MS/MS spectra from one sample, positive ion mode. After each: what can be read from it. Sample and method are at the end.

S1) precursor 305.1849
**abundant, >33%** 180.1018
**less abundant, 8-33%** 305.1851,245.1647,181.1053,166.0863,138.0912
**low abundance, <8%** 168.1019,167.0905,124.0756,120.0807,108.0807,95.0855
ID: The ion is C17H25N2O3+. RT = 2.9 min.
Peaks: m/z 95.0855 C7H11+; m/z 108.0807 C7H10N+; m/z 124.0756 C7H10NO+; m/z 138.0912 C8H12NO+; m/z 166.0863 C9H12NO2+; m/z 168.1019 C9H14NO2+; m/z 180.1018 C10H14NO2+; m/z 245.1647 C15H21N2O+; m/z 305.1851 C17H25N2O3+ (precursor)

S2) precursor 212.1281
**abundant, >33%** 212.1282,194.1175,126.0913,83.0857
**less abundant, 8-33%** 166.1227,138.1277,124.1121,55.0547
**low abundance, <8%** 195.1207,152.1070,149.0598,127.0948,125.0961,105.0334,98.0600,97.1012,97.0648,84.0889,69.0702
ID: The ion is C11H18NO3+. RT = 2.9 min.
Peaks: m/z 55.0547 C4H7+; m/z 83.0857 C6H11+; m/z 97.1012 C7H13+; m/z 98.0600 C5H8NO+; m/z 124.1121 C8H14N+; m/z 126.0913 C7H12NO+; m/z 138.1277 C9H16N+; m/z 149.0598 C9H9O2+; m/z 152.1070 C9H14NO+; m/z 166.1227 C10H16NO+; m/z 194.1175 C11H16NO2+; m/z 212.1282 C11H18NO3+ (precursor)

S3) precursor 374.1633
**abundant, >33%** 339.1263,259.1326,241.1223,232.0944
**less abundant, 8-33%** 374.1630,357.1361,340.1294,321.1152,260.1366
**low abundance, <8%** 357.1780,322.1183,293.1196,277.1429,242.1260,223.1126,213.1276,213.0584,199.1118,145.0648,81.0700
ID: Ion C17H28NO6S+, likely [M+NH4]+ of C17H24O6S; structure open. RT = 3.0 min.
Peaks: m/z 145.0648 C10H9O+; m/z 199.1118 C14H15O+; m/z 213.1276 C15H17O+; m/z 241.1223 C16H17O2+; m/z 259.1326 C16H19O3+; m/z 277.1429 C16H21O4+; m/z 293.1196 C16H21O3S+; m/z 321.1152 C17H21O4S+; m/z 339.1263 C17H23O5S+; m/z 357.1361 C17H25O6S+; m/z 374.1630 C17H28NO6S+ (precursor)

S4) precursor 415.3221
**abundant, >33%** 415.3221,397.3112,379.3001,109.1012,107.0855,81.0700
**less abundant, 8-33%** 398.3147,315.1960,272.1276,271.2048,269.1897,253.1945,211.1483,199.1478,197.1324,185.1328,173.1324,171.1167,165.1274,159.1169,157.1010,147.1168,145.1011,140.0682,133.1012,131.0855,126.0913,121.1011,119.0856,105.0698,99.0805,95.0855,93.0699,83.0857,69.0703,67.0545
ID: The ion is C27H43O3+. Class: Steroids and steroid derivatives. RT = 3.1 min.
Peaks: m/z 67.0545 C5H7+; m/z 69.0703 C5H9+; m/z 81.0700 C6H9+; m/z 83.0857 C6H11+; m/z 93.0699 C7H9+; m/z 95.0855 C7H11+; m/z 99.0805 C6H11O+; m/z 105.0698 C8H9+; m/z 107.0855 C8H11+; m/z 109.1012 C8H13+; m/z 119.0856 C9H11+; m/z 131.0855 C10H11+; m/z 133.1012 C10H13+; m/z 145.1011 C11H13+; m/z 147.1168 C11H15+; m/z 157.1010 C12H13+; m/z 159.1169 C12H15+; m/z 165.1274 C11H17O+; m/z 171.1167 C13H15+; m/z 173.1324 C13H17+; m/z 185.1328 C14H17+; m/z 197.1324 C15H17+; m/z 199.1478 C15H19+; m/z 211.1483 C16H19+; m/z 253.1945 C19H25+; m/z 269.1897 C19H25O+; m/z 271.2048 C19H27O+; m/z 315.1960 C20H27O3+; m/z 379.3001 C27H39O+; m/z 397.3112 C27H41O2+; m/z 415.3221 C27H43O3+ (precursor)

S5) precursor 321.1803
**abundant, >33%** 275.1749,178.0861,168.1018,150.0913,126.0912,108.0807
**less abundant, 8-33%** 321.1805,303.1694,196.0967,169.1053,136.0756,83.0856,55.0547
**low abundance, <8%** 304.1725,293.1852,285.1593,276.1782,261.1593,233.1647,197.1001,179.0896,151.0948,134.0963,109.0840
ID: The ion is C17H25N2O4+. RT = 3.1 min.
Peaks: m/z 55.0547 C4H7+; m/z 83.0856 C6H11+; m/z 108.0807 C7H10N+; m/z 126.0912 C7H12NO+; m/z 136.0756 C8H10NO+; m/z 150.0913 C9H12NO+; m/z 168.1018 C9H14NO2+; m/z 178.0861 C10H12NO2+; m/z 196.0967 C10H14NO3+; m/z 233.1647 C14H21N2O+; m/z 261.1593 C15H21N2O2+; m/z 275.1749 C16H23N2O2+; m/z 293.1852 C16H25N2O3+; m/z 303.1694 C17H23N2O3+; m/z 321.1805 C17H25N2O4+ (precursor)

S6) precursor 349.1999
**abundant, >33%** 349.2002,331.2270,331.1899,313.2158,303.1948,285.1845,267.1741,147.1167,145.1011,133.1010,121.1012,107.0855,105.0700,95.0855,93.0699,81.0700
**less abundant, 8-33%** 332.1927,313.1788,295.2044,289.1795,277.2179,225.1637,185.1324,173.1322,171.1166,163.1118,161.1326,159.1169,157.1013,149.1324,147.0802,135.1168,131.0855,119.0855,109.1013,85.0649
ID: The ion is C20H29O5+. RT = 3.1 min.
Peaks: m/z 81.0700 C6H9+; m/z 85.0649 C5H9O+; m/z 93.0699 C7H9+; m/z 95.0855 C7H11+; m/z 105.0700 C8H9+; m/z 107.0855 C8H11+; m/z 109.1013 C8H13+; m/z 119.0855 C9H11+; m/z 131.0855 C10H11+; m/z 133.1010 C10H13+; m/z 135.1168 C10H15+; m/z 145.1011 C11H13+; m/z 147.0802 C10H11O+; m/z 147.1167 C11H15+; m/z 149.1324 C11H17+; m/z 157.1013 C12H13+; m/z 159.1169 C12H15+; m/z 161.1326 C12H17+; m/z 163.1118 C11H15O+; m/z 171.1166 C13H15+; m/z 173.1322 C13H17+; m/z 185.1324 C14H17+; m/z 225.1637 C17H21+; m/z 267.1741 C19H23O+; m/z 285.1845 C19H25O2+; m/z 289.1795 C18H25O3+; m/z 303.1948 C19H27O3+; m/z 313.1788 C20H25O3+; m/z 331.1899 C20H27O4+; m/z 349.2002 C20H29O5+ (precursor)

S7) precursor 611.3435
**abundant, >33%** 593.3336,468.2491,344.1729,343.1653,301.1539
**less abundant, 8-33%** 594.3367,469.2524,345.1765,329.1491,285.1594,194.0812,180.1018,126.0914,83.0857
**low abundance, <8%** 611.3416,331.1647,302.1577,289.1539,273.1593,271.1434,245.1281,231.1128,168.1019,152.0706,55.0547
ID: Ion C33H47N4O7+, likely [M+H]+ of C33H46N4O7; structure open. Class: Tetrapyrroles and derivatives. RT = 3.1 min.
Peaks: m/z 55.0547 C4H7+; m/z 83.0857 C6H11+; m/z 126.0914 C7H12NO+; m/z 180.1018 C10H14NO2+; m/z 194.0812 C10H12NO3+; m/z 231.1128 C13H15N2O2+; m/z 285.1594 C17H21N2O2+; m/z 289.1539 C16H21N2O3+; m/z 301.1539 C17H21N2O3+; m/z 329.1491 C18H21N2O4+; m/z 343.1653 C19H23N2O4+; m/z 344.1729 C19H24N2O4+•; m/z 468.2491 C26H34N3O5+; m/z 593.3336 C33H45N4O6+; m/z 611.3416 C33H47N4O7+ (precursor)

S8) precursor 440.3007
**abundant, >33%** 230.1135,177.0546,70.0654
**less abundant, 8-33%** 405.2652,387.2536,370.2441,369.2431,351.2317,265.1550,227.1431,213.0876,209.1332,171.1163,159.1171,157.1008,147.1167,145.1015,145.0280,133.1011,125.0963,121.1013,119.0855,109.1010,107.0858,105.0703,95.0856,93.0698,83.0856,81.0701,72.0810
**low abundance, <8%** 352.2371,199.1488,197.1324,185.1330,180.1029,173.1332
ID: The ion is C24H42NO6+. RT = 3.2 min.
Peaks: m/z 81.0701 C6H9+; m/z 83.0856 C6H11+; m/z 93.0698 C7H9+; m/z 95.0856 C7H11+; m/z 105.0703 C8H9+; m/z 107.0858 C8H11+; m/z 109.1010 C8H13+; m/z 119.0855 C9H11+; m/z 125.0963 C8H13O+; m/z 133.1011 C10H13+; m/z 145.0280 C9H5O2+; m/z 145.1015 C11H13+; m/z 147.1167 C11H15+; m/z 157.1008 C12H13+; m/z 159.1171 C12H15+; m/z 171.1163 C13H15+; m/z 173.1332 C13H17+; m/z 177.0546 C10H9O3+; m/z 180.1029 C10H14NO2+; m/z 185.1330 C14H17+; m/z 197.1324 C15H17+; m/z 199.1488 C15H19+; m/z 209.1332 C16H17+; m/z 227.1431 C16H19O+; m/z 351.2317 C24H31O2+; m/z 369.2431 C24H33O3+; m/z 387.2536 C24H35O4+; m/z 405.2652 C24H37O5+

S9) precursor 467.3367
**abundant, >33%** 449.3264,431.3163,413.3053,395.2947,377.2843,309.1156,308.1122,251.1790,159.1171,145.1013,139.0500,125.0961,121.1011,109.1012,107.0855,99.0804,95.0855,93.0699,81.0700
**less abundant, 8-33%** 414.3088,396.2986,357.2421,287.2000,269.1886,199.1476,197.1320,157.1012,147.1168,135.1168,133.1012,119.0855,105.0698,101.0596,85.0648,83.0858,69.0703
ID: Tentative composition C27H47O6+. RT = 3.3 min.
Peaks: m/z 69.0703 C5H9+; m/z 81.0700 C6H9+; m/z 83.0858 C6H11+; m/z 85.0648 C5H9O+; m/z 93.0699 C7H9+; m/z 95.0855 C7H11+; m/z 99.0804 C6H11O+; m/z 101.0596 C5H9O2+; m/z 105.0698 C8H9+; m/z 107.0855 C8H11+; m/z 109.1012 C8H13+; m/z 119.0855 C9H11+; m/z 125.0961 C8H13O+; m/z 133.1012 C10H13+; m/z 135.1168 C10H15+; m/z 145.1013 C11H13+; m/z 147.1168 C11H15+; m/z 157.1012 C12H13+; m/z 159.1171 C12H15+; m/z 197.1320 C15H17+; m/z 199.1476 C15H19+; m/z 251.1790 C19H23+; m/z 377.2843 C27H37O+; m/z 395.2947 C27H39O2+; m/z 413.3053 C27H41O3+; m/z 431.3163 C27H43O4+; m/z 449.3264 C27H45O5+

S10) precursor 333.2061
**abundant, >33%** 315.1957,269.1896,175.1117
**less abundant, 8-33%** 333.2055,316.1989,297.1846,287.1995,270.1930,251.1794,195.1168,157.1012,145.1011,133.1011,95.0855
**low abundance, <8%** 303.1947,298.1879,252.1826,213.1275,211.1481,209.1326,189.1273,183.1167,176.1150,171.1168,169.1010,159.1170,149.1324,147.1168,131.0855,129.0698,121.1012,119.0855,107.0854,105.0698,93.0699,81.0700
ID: The ion is C20H29O4+. RT = 3.4 min.
Peaks: m/z 81.0700 C6H9+; m/z 93.0699 C7H9+; m/z 95.0855 C7H11+; m/z 105.0698 C8H9+; m/z 107.0854 C8H11+; m/z 119.0855 C9H11+; m/z 129.0698 C10H9+; m/z 131.0855 C10H11+; m/z 133.1011 C10H13+; m/z 145.1011 C11H13+; m/z 147.1168 C11H15+; m/z 149.1324 C11H17+; m/z 157.1012 C12H13+; m/z 159.1170 C12H15+; m/z 169.1010 C13H13+; m/z 171.1168 C13H15+; m/z 175.1117 C12H15O+; m/z 183.1167 C14H15+; m/z 189.1273 C13H17O+; m/z 211.1481 C16H19+; m/z 213.1275 C15H17O+; m/z 251.1794 C19H23+; m/z 269.1896 C19H25O+; m/z 287.1995 C19H27O2+; m/z 297.1846 C20H25O2+; m/z 303.1947 C19H27O3+; m/z 315.1957 C20H27O3+; m/z 333.2055 C20H29O4+ (precursor)

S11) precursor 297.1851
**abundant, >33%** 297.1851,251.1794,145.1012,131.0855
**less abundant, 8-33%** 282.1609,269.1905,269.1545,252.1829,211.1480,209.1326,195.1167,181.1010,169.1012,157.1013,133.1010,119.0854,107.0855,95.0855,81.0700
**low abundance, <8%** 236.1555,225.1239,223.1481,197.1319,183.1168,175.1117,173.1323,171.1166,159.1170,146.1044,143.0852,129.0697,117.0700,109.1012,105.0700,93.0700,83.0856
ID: The ion is C20H25O2+. RT = 3.4 min.
Peaks: m/z 81.0700 C6H9+; m/z 83.0856 C6H11+; m/z 93.0700 C7H9+; m/z 95.0855 C7H11+; m/z 105.0700 C8H9+; m/z 107.0855 C8H11+; m/z 109.1012 C8H13+; m/z 117.0700 C9H9+; m/z 119.0854 C9H11+; m/z 129.0697 C10H9+; m/z 131.0855 C10H11+; m/z 133.1010 C10H13+; m/z 143.0852 C11H11+; m/z 145.1012 C11H13+; m/z 157.1013 C12H13+; m/z 159.1170 C12H15+; m/z 169.1012 C13H13+; m/z 171.1166 C13H15+; m/z 173.1323 C13H17+; m/z 175.1117 C12H15O+; m/z 181.1010 C14H13+; m/z 183.1168 C14H15+; m/z 195.1167 C15H15+; m/z 197.1319 C15H17+; m/z 209.1326 C16H17+; m/z 211.1480 C16H19+; m/z 223.1481 C17H19+; m/z 236.1555 C18H20+•; m/z 251.1794 C19H23+; m/z 269.1545 C18H21O2+; m/z 269.1905 C19H25O+; m/z 282.1609 C19H22O2+•; m/z 297.1851 C20H25O2+ (precursor)

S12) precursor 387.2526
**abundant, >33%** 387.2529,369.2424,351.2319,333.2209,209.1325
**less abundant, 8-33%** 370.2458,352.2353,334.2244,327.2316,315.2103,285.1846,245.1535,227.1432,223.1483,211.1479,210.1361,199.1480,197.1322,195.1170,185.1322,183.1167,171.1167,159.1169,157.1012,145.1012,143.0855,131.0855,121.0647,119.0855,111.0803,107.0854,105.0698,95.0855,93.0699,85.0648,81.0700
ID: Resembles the [M+H-2H2O]+ spectrum of 3alpha,6beta,7beta,12alpha-Tetrahydroxy-5beta-cholan-24-oic Acid (CC(CCC(=O)O)C1CCC2C3C(O)C(O)C4CC(O)CCC4(C)C3CC(O)C12C, m/z 389.2686); the precursor differs by -H2. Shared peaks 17, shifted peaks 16. That gives C24H35O4+. Treat the relationship as a lead only. RT = 3.4 min.
Peaks: m/z 93.0699 C7H9+; m/z 95.0855 C7H11+; m/z 105.0698 C8H9+; m/z 107.0854 C8H11+; m/z 119.0855 C9H11+; m/z 131.0855 C10H11+; m/z 143.0855 C11H11+; m/z 145.1012 C11H13+; m/z 157.1012 C12H13+; m/z 159.1169 C12H15+; m/z 171.1167 C13H15+; m/z 183.1167 C14H15+; m/z 185.1322 C14H17+; m/z 195.1170 C15H15+; m/z 197.1322 C15H17+; m/z 199.1480 C15H19+; m/z 209.1325 C16H17+; m/z 211.1479 C16H19+; m/z 223.1483 C17H19+; m/z 227.1432 C16H19O+; m/z 245.1535 C16H21O2+; m/z 315.2103 C24H27+; m/z 333.2209 C24H29O+; m/z 351.2319 C24H31O2+; m/z 369.2424 C24H33O3+; m/z 387.2529 C24H35O4+ (precursor)

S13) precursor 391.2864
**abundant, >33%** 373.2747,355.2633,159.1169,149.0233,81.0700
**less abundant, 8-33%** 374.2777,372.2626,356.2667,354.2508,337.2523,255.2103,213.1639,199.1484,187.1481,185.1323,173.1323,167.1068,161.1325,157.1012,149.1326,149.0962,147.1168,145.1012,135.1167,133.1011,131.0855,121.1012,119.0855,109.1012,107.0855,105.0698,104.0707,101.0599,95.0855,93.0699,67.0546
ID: The ion is C24H39O4+. RT = 3.5 min.
Peaks: m/z 67.0546 C5H7+; m/z 81.0700 C6H9+; m/z 93.0699 C7H9+; m/z 95.0855 C7H11+; m/z 101.0599 C5H9O2+; m/z 105.0698 C8H9+; m/z 107.0855 C8H11+; m/z 109.1012 C8H13+; m/z 119.0855 C9H11+; m/z 131.0855 C10H11+; m/z 133.1011 C10H13+; m/z 135.1167 C10H15+; m/z 145.1012 C11H13+; m/z 147.1168 C11H15+; m/z 149.0233 C8H5O3+; m/z 149.0962 C10H13O+; m/z 149.1326 C11H17+; m/z 157.1012 C12H13+; m/z 159.1169 C12H15+; m/z 161.1325 C12H17+; m/z 167.1068 C10H15O2+; m/z 173.1323 C13H17+; m/z 185.1323 C14H17+; m/z 187.1481 C14H19+; m/z 199.1484 C15H19+; m/z 213.1639 C16H21+; m/z 255.2103 C19H27+; m/z 337.2523 C24H33O+; m/z 355.2633 C24H35O2+; m/z 373.2747 C24H37O3+

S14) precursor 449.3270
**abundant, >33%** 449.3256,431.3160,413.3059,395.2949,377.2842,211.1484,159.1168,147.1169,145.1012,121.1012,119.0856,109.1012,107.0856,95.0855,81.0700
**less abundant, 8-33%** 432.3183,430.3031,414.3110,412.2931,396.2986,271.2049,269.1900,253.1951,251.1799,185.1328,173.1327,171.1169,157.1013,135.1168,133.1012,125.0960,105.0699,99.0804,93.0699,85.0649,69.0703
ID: Level 3: related to the [M+H]+ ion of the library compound, CC(C(O)CCC(C)(C)O)C1CCC2(O)C3=C(CCC12C)C1(C)CC(O)C(O)CC1C(=O)C3, with -O (-15.9949 Da). (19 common, 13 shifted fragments) That gives C27H44O5 ([M+H]+). The formula is firmer than the structure. RT = 3.5 min.
Peaks: m/z 81.0700 C6H9+; m/z 93.0699 C7H9+; m/z 95.0855 C7H11+; m/z 99.0804 C6H11O+; m/z 105.0699 C8H9+; m/z 107.0856 C8H11+; m/z 109.1012 C8H13+; m/z 119.0856 C9H11+; m/z 133.1012 C10H13+; m/z 135.1168 C10H15+; m/z 145.1012 C11H13+; m/z 147.1169 C11H15+; m/z 157.1013 C12H13+; m/z 159.1168 C12H15+; m/z 171.1169 C13H15+; m/z 173.1327 C13H17+; m/z 185.1328 C14H17+; m/z 211.1484 C16H19+; m/z 377.2842 C27H37O+; m/z 395.2949 C27H39O2+; m/z 413.3059 C27H41O3+; m/z 431.3160 C27H43O4+; m/z 449.3256 C27H45O5+ (precursor)

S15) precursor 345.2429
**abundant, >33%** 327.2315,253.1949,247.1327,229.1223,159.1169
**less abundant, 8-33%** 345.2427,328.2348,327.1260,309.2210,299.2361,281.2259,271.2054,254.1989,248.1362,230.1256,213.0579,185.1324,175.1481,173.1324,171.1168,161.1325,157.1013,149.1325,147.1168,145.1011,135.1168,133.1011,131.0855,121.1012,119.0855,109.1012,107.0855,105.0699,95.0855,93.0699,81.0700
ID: The ion is C22H33O3+. RT = 3.6 min.
Peaks: m/z 81.0700 C6H9+; m/z 93.0699 C7H9+; m/z 95.0855 C7H11+; m/z 105.0699 C8H9+; m/z 107.0855 C8H11+; m/z 109.1012 C8H13+; m/z 119.0855 C9H11+; m/z 131.0855 C10H11+; m/z 133.1011 C10H13+; m/z 135.1168 C10H15+; m/z 145.1011 C11H13+; m/z 147.1168 C11H15+; m/z 149.1325 C11H17+; m/z 157.1013 C12H13+; m/z 159.1169 C12H15+; m/z 161.1325 C12H17+; m/z 171.1168 C13H15+; m/z 173.1324 C13H17+; m/z 175.1481 C13H19+; m/z 185.1324 C14H17+; m/z 229.1223 C15H17O2+; m/z 247.1327 C15H19O3+; m/z 253.1949 C19H25+; m/z 271.2054 C19H27O+; m/z 281.2259 C21H29+; m/z 299.2361 C21H31O+; m/z 309.2210 C22H29O+; m/z 327.2315 C22H31O2+; m/z 345.2427 C22H33O3+ (precursor)

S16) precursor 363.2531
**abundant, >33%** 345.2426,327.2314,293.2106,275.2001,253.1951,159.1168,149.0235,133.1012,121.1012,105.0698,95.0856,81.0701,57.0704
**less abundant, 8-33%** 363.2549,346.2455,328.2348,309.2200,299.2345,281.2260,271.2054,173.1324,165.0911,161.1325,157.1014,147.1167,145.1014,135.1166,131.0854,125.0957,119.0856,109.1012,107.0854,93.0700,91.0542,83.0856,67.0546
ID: Ion C22H35O4+, likely [M+H]+ of C22H34O4; structure open. Class: Steroids and steroid derivatives. RT = 3.6 min.
Peaks: m/z 57.0704 C4H9+; m/z 67.0546 C5H7+; m/z 81.0701 C6H9+; m/z 83.0856 C6H11+; m/z 91.0542 C7H7+; m/z 93.0700 C7H9+; m/z 95.0856 C7H11+; m/z 105.0698 C8H9+; m/z 107.0854 C8H11+; m/z 109.1012 C8H13+; m/z 119.0856 C9H11+; m/z 125.0957 C8H13O+; m/z 131.0854 C10H11+; m/z 133.1012 C10H13+; m/z 135.1166 C10H15+; m/z 145.1014 C11H13+; m/z 147.1167 C11H15+; m/z 149.0235 C8H5O3+; m/z 157.1014 C12H13+; m/z 159.1168 C12H15+; m/z 161.1325 C12H17+; m/z 165.0911 C10H13O2+; m/z 173.1324 C13H17+; m/z 253.1951 C19H25+; m/z 271.2054 C19H27O+; m/z 275.2001 C18H27O2+; m/z 281.2260 C21H29+; m/z 293.2106 C18H29O3+; m/z 309.2200 C22H29O+; m/z 327.2314 C22H31O2+; m/z 345.2426 C22H33O3+; m/z 363.2549 C22H35O4+ (precursor)

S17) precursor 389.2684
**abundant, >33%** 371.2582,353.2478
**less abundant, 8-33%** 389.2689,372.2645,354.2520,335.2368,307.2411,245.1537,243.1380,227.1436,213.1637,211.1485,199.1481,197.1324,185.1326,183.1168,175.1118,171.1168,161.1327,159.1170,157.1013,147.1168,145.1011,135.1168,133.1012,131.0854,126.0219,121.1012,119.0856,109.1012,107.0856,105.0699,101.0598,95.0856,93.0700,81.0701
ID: The ion is C24H37O4+. Class: Steroids and steroid derivatives. RT = 3.6 min.
Peaks: m/z 81.0701 C6H9+; m/z 93.0700 C7H9+; m/z 95.0856 C7H11+; m/z 101.0598 C5H9O2+; m/z 105.0699 C8H9+; m/z 107.0856 C8H11+; m/z 109.1012 C8H13+; m/z 119.0856 C9H11+; m/z 131.0854 C10H11+; m/z 133.1012 C10H13+; m/z 135.1168 C10H15+; m/z 145.1011 C11H13+; m/z 147.1168 C11H15+; m/z 157.1013 C12H13+; m/z 159.1170 C12H15+; m/z 161.1327 C12H17+; m/z 171.1168 C13H15+; m/z 175.1118 C12H15O+; m/z 183.1168 C14H15+; m/z 185.1326 C14H17+; m/z 197.1324 C15H17+; m/z 199.1481 C15H19+; m/z 211.1485 C16H19+; m/z 213.1637 C16H21+; m/z 227.1436 C16H19O+; m/z 243.1380 C16H19O2+; m/z 245.1537 C16H21O2+; m/z 307.2411 C23H31+; m/z 335.2368 C24H31O+; m/z 353.2478 C24H33O2+; m/z 371.2582 C24H35O3+; m/z 389.2689 C24H37O4+ (precursor)

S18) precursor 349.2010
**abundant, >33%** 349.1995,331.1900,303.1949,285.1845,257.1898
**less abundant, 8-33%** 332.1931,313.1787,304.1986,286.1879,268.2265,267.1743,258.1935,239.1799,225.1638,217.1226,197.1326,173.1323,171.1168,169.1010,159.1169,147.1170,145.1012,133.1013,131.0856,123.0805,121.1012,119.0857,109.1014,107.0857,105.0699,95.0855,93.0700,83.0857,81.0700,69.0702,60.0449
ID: The ion is C20H29O5+. RT = 3.6 min.
Peaks: m/z 69.0702 C5H9+; m/z 81.0700 C6H9+; m/z 83.0857 C6H11+; m/z 93.0700 C7H9+; m/z 95.0855 C7H11+; m/z 105.0699 C8H9+; m/z 107.0857 C8H11+; m/z 109.1014 C8H13+; m/z 119.0857 C9H11+; m/z 123.0805 C8H11O+; m/z 131.0856 C10H11+; m/z 133.1013 C10H13+; m/z 145.1012 C11H13+; m/z 147.1170 C11H15+; m/z 159.1169 C12H15+; m/z 169.1010 C13H13+; m/z 171.1168 C13H15+; m/z 173.1323 C13H17+; m/z 197.1326 C15H17+; m/z 217.1226 C14H17O2+; m/z 225.1638 C17H21+; m/z 239.1799 C18H23+; m/z 257.1898 C18H25O+; m/z 267.1743 C19H23O+; m/z 285.1845 C19H25O2+; m/z 303.1949 C19H27O3+; m/z 313.1787 C20H25O3+; m/z 331.1900 C20H27O4+; m/z 349.1995 C20H29O5+ (precursor)

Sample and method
Organism or sample type: Rattus norvegicus
Acquired on: Q Exactive
Sample: material: feces
Dataset: ONR RatStudy
